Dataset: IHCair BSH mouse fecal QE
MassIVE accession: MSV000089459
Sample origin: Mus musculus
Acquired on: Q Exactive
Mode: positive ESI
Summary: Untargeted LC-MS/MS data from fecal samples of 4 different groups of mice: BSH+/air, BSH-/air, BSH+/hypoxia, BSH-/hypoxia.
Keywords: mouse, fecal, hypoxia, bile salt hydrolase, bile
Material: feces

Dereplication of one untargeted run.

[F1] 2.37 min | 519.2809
86.0966 Th, 213 "C5H12N+"
100.0758 Th, 406 "C5H10NO+"
114.0913 Th, 154 "C6H12NO+"
116.0708 Th, 288 "C5H10NO2+"
120.0807 Th, 105 "C8H10N+"
136.0758 Th, 234 "C8H10NO+"
158.0814 Th, 113 "C7H12NO3+"
201.0875 Th, 101 "C8H13N2O4+"
218.1178 Th, 596 "C13H16NO2+"
235.1444 Th, 1000 "C13H19N2O2+"
263.1392 Th, 234 "C14H19N2O3+"
305.1493 Th, 75 "C16H21N2O4+"
376.2236 Th, 492 "C20H30N3O4+ (C6H9NO3 lost)"
404.2197 Th, 182
Best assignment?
C26H39N4O7+; most likely C26H38N4O7 as [M+H]+. No structure assigned. Likely class: Carboxylic acids and derivatives.

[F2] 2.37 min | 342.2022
81.0702 Th, 79 "C6H9+"
83.0605 Th, 134 "C4H7N2+"
84.0446 Th, 212 "C4H6NO+"
86.0966 Th, 187 "C5H12N+"
116.0708 Th, 234 "C5H10NO2+"
116.1071 Th, 437 "C6H14NO+"
168.1384 Th, 1000 "C10H18NO+ (C6H10N2O4 lost)"
182.1179 Th, 86 "C10H16NO2+ (C6H12N2O3 lost)"
183.1496 Th, 163 "C10H19N2O+ (C6H9NO4 lost)"
196.1334 Th, 906 "C11H18NO2+ (C5H10N2O3 lost)"
199.1441 Th, 95 "C10H19N2O2+ (C6H9NO3 lost)"
211.1441 Th, 127 "C11H19N2O2+ (C5H9NO3 lost)"
227.1394 Th, 319 "C11H19N2O3+ (C5H9NO2 lost)"
229.1550 Th, 831 "C11H21N2O3+ (C5H7NO2 lost)"
What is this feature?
C16H28N3O5+; most likely C16H27N3O5 as [M+H]+. No structure assigned.
Candidates for C16H27N3O5 [M+H]+, with the chance of each: CC(C)CCC(=O)NC(CCC(N)=O)C(=O)N1CCCC1C(=O)O (in silico), p=13%; something else, p=87%

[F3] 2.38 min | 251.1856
81.0703 Th, 26
99.0806 Th, 70 "C6H11O+ (C6H16O4 lost)"
115.0758 Th, 25
117.0911 Th, 1000 "C6H13O2+ (C6H14O3 lost)"
135.1018 Th, 29
141.1275 Th, 23
145.1008 Th, 22
175.1331 Th, 126 "C9H19O3+ (C3H8O2 lost)"
187.1125 Th, 24
193.1437 Th, 33
205.1219 Th, 28
233.1176 Th, 36
233.1752 Th, 32
251.1859 Th, 258 "C12H27O5+ (precursor)"
Identity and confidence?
C12H27O5+; most likely C12H26O5 as [M+H]+. No structure assigned. Likely class: Organooxygen compounds.
Candidates for C12H26O5 [M+H]+, with the chance of each: CC(O)COCC(C)OC(C)COCC(C)O, p=29%; Tetrapropylene glycol, CC(O)COC(C)COC(C)COC(C)CO, p=18%; CC(O)COC(C)COCC(C)OCC(C)O, p=17%; 1-[2-[2-(2-hydroxypropoxy)propoxy]propoxy]propan-2-ol, CC(O)COCC(C)OCC(C)OCC(C)O, p=9%; 3-[3-[3-(3-hydroxypropoxy)propoxy]propoxy]propan-1-ol, OCCCOCCCOCCCOCCCO, p=9%; something else, p=18%
